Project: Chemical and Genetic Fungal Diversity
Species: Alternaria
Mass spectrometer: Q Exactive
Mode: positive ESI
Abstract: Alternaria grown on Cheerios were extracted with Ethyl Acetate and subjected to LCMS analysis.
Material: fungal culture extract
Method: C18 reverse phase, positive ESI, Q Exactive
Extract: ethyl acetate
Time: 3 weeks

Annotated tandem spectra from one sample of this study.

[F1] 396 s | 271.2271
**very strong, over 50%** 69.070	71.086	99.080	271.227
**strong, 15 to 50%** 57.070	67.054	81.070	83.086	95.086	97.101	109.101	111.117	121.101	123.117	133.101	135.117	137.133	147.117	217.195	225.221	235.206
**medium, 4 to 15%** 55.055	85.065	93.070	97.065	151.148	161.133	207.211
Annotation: Assigned ions: 99.080 C6H11O+, 97.101 C7H13+, 95.086 C7H11+, 83.086 C6H11+, 71.086 C5H11+, 69.070 C5H9+. Level 3: related to FA 18:2;O, with -C2H2 (-26.0157 Da). That gives C16H30O3 ([M+H]+). Probably C2H2 fewer; the site is not known. Treat the relationship as a lead only.

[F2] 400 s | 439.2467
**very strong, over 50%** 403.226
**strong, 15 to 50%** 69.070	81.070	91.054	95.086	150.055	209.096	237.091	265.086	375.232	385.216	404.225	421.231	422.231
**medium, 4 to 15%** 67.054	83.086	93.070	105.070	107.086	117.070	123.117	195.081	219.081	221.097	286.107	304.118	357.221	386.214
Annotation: Peaks explained: 403.226 C27H31O3+, 375.232 C26H31O2+, 265.086 C17H13O3+, 237.091 C16H13O2+, 91.054 C7H7+, 81.070 C6H9+. The ion is C27H35O5+.

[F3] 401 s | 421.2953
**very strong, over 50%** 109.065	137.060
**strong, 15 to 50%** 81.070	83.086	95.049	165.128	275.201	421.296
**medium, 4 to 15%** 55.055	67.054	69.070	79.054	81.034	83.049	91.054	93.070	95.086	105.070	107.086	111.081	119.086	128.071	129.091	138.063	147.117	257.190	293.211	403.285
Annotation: Fragment formulas: 275.201 C18H27O2+, 165.128 C11H17O+, 137.060 C8H9O2+, 109.065 C7H9O+. Best ion formula, uncertain: C25H41O5+.
